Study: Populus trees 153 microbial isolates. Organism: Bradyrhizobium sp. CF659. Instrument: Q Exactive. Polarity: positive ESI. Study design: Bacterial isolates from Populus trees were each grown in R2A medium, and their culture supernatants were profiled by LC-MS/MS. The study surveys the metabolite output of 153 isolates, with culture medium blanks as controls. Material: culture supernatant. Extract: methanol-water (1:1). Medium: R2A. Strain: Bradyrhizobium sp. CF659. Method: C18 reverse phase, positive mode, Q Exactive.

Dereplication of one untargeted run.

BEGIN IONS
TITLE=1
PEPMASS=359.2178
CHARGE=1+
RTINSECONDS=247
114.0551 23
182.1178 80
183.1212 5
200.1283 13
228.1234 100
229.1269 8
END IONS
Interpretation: Likely formula C17H30N2O6 ([M+H]+, ion C17H31N2O6+). Class: Carboxylic acids and derivatives. Confidence 0.98.
Peaks:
228.1234 C11H18NO4+ (C6H13NO2 lost)
200.1283 C10H18NO3+ (C7H13NO3 lost)
182.1178 C10H16NO2+ (C7H15NO4 lost)
114.0551 C5H8NO2+

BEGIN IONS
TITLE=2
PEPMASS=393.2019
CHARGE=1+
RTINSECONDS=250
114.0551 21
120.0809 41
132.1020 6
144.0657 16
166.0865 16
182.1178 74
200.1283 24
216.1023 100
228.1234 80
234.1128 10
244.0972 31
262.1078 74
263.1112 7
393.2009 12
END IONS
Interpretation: Likely formula C20H28N2O6 ([M+H]+, ion C20H29N2O6+). Class: Carboxylic acids and derivatives. Confidence 0.99.
Peaks:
393.2009 precursor
262.1078 C14H16NO4+ (C6H13NO2 lost)
244.0972 C14H14NO3+ (C6H15NO3 lost)
234.1128 C13H16NO3+ (C7H13NO3 lost)
228.1234 C11H18NO4+ (C9H11NO2 lost)
216.1023 C13H14NO2+ (C7H15NO4 lost)
200.1283 C10H18NO3+ (C10H11NO3 lost)
182.1178 C10H16NO2+
166.0865 C9H12NO2+
144.0657 C6H10NO3+
132.1020 C6H14NO2+
120.0809 C8H10N+
114.0551 C5H8NO2+

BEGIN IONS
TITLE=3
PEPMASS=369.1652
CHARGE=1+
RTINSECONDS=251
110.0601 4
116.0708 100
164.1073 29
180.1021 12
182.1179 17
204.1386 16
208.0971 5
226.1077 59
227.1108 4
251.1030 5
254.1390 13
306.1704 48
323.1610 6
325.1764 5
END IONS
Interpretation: Likely formula C17H24N2O7 ([M+H]+, ion C17H25N2O7+). Class: Carboxylic acids and derivatives. Confidence 0.93.
Peaks:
325.1764 C16H25N2O5+ (CO2 lost)
323.1610 C16H23N2O5+ (CH2O2 lost)
254.1390 C13H20NO4+ (C4H5NO3 lost)
251.1030 C12H15N2O4+ (C5H10O3 lost)
226.1077 C11H16NO4+ (C6H9NO3 lost)
208.0971 C11H14NO3+ (C6H11NO4 lost)
204.1386 C13H18NO+ (C4H7NO6 lost)
182.1179 C10H16NO2+ (C7H9NO5 lost)
180.1021 C10H14NO2+ (C7H11NO5 lost)
164.1073 C10H14NO+
116.0708 C5H10NO2+
110.0601 C6H8NO+

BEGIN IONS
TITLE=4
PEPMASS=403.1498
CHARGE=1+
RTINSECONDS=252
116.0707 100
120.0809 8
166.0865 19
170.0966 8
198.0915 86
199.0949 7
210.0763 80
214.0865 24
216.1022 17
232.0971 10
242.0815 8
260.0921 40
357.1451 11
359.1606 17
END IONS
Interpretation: Likely formula C20H22N2O7 ([M+H]+, ion C20H23N2O7+). Class: Carboxylic acids and derivatives. Confidence 0.87.
Peaks:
359.1606 C19H23N2O5+ (CO2 lost)
357.1451 C19H21N2O5+ (CH2O2 lost)
260.0921 C14H14NO4+ (C6H9NO3 lost)
242.0815 C14H12NO3+ (C6H11NO4 lost)
232.0971 C13H14NO3+ (C7H9NO4 lost)
216.1022 C13H14NO2+ (C7H9NO5 lost)
214.0865 C13H12NO2+ (C7H11NO5 lost)
210.0763 C10H12NO4+ (C10H11NO3 lost)
198.0915 C13H12NO+
170.0966 C12H12N+
166.0865 C9H12NO2+
120.0809 C8H10N+
116.0707 C5H10NO2+

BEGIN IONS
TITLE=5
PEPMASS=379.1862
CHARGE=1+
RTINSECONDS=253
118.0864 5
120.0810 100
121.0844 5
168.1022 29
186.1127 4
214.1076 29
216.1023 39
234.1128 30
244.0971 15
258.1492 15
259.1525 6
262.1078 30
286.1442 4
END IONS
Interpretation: Likely formula C19H26N2O6 ([M+H]+, ion C19H27N2O6+). Class: Carboxylic acids and derivatives. Confidence 0.99.
Peaks:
286.1442 C17H20NO3+ (C2H7NO3 lost)
262.1078 C14H16NO4+ (C5H11NO2 lost)
258.1492 C16H20NO2+ (C3H7NO4 lost)
244.0971 C14H14NO3+ (C5H13NO3 lost)
234.1128 C13H16NO3+ (C6H11NO3 lost)
216.1023 C13H14NO2+ (C6H13NO4 lost)
214.1076 C10H16NO4+ (C9H11NO2 lost)
186.1127 C9H16NO3+ (C10H11NO3 lost)
168.1022 C9H14NO2+
120.0810 C8H10N+
118.0864 C5H12NO2+

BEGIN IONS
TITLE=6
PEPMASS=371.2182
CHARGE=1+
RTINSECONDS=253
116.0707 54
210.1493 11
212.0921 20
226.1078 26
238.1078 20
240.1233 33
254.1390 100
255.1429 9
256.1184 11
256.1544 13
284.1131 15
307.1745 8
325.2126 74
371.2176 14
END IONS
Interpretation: Ion formula probably C18H31N2O6+. Confidence 0.82.
Peaks:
371.2176 precursor
325.2126 C17H29N2O4+ (CH2O2 lost)
284.1131 C13H18NO6+ (C5H13N lost)
256.1544 C13H22NO4+ (C5H9NO2 lost)
256.1184 C12H18NO5+ (C6H13NO lost)
254.1390 C13H20NO4+ (C5H11NO2 lost)
240.1233 C12H18NO4+ (C6H13NO2 lost)
238.1078 C12H16NO4+ (C6H15NO2 lost)
226.1078 C11H16NO4+ (C7H15NO2 lost)
212.0921 C10H14NO4+ (C8H17NO2 lost)
210.1493 C12H20NO2+ (C6H11NO4 lost)
116.0707 C5H10NO2+

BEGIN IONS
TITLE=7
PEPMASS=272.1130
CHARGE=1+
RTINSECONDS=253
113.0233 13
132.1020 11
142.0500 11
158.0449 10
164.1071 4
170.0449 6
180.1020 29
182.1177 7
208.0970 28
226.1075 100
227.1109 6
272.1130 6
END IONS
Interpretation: The ion is C12H18NO6+. Class: Carboxylic acids and derivatives. Confidence 1.00.
Peaks:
272.1130 precursor
226.1075 C11H16NO4+ (CH2O2 lost)
208.0970 C11H14NO3+ (CH2O2 + H2O lost)
182.1177 C10H16NO2+ (C2H2O4 lost)
180.1020 C10H14NO2+ (C2H4O4 lost)
170.0449 C7H8NO4+ (C5H10O2 lost)
164.1071 C10H14NO+ (C2H4O5 lost)
158.0449 C6H8NO4+ (C6H10O2 lost)
142.0500 C6H8NO3+ (C6H10O3 lost)
132.1020 C6H14NO2+ (C6H4O4 lost)
113.0233 C5H5O3+ (C7H13NO3 lost)

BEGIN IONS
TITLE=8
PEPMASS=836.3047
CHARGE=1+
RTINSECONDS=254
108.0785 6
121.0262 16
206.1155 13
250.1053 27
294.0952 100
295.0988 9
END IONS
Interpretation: No confident match or formula.

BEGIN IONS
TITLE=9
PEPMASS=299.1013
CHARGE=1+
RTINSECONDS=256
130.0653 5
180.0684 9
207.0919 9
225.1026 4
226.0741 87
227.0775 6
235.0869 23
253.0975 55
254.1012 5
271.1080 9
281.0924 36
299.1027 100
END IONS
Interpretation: Likely formula C16H14N2O4 ([M+H]+, ion C16H15N2O4+). Class: Harmala alkaloids. Confidence 0.99.
Peaks:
299.1027 precursor
281.0924 C16H13N2O3+ (H2O lost)
271.1080 C15H15N2O3+ (CO lost)
253.0975 C15H13N2O2+ (CH2O2 lost)
235.0869 C15H11N2O+ (CH2O2 + H2O lost)
226.0741 C13H10N2O2+•
225.1026 C14H13N2O+ (C2H2O3 lost)
207.0919 C14H11N2+ (C2H4O4 lost)
180.0684 C12H8N2+•
130.0653 C9H8N+ (C7H7NO4 lost)
Candidates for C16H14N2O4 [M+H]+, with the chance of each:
CC(Cc1nc(C(=O)O)cc2c1[nH]c1ccccc12)C(=O)O (in silico), p=15%
O=C(O)CCCc1nc(C(=O)O)cc2c1[nH]c1ccccc12 (in silico), p=3%
something else, p=82%

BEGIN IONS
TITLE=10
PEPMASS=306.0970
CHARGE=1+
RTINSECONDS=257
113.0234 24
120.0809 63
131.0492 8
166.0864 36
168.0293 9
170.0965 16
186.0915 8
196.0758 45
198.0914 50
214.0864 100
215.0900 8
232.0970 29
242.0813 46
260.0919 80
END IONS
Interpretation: The ion is C15H16NO6+. Class: Carboxylic acids and derivatives. Confidence 1.00.
Peaks:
260.0919 C14H14NO4+ (CH2O2 lost)
242.0813 C14H12NO3+ (CH2O2 + H2O lost)
232.0970 C13H14NO3+ (C2H2O3 lost)
214.0864 C13H12NO2+ (C2H4O4 lost)
198.0914 C13H12NO+ (C2H4O5 lost)
196.0758 C13H10NO+ (C2H6O5 lost)
186.0915 C12H12NO+ (C3H4O5 lost)
170.0965 C12H12N+ (C3H4O6 lost)
168.0293 C7H6NO4+ (C8H10O2 lost)
166.0864 C9H12NO2+ (C6H4O4 lost)
131.0492 C9H7O+ (C6H9NO5 lost)
120.0809 C8H10N+ (C7H6O6 lost)
113.0234 C5H5O3+ (C10H11NO3 lost)

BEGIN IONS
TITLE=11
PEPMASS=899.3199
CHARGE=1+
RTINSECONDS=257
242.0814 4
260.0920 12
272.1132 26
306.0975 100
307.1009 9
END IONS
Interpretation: No confident match or formula.

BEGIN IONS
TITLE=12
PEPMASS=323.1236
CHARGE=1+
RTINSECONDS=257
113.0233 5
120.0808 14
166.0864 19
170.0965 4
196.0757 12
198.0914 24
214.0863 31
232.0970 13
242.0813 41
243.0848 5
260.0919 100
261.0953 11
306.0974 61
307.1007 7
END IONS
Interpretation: The ion is C15H19N2O6+. Class: Carboxylic acids and derivatives. Confidence 1.00.
Peaks:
306.0974 C15H16NO6+ (NH3 lost)
260.0919 C14H14NO4+ (CH5NO2 lost)
242.0813 C14H12NO3+ (CH7NO3 lost)
232.0970 C13H14NO3+ (C2H5NO3 lost)
214.0863 C13H12NO2+ (C2H7NO4 lost)
198.0914 C13H12NO+ (C2H7NO5 lost)
196.0757 C13H10NO+ (C2H9NO5 lost)
170.0965 C12H12N+ (C3H7NO6 lost)
166.0864 C9H12NO2+ (C6H7NO4 lost)
120.0808 C8H10N+
113.0233 C5H5O3+
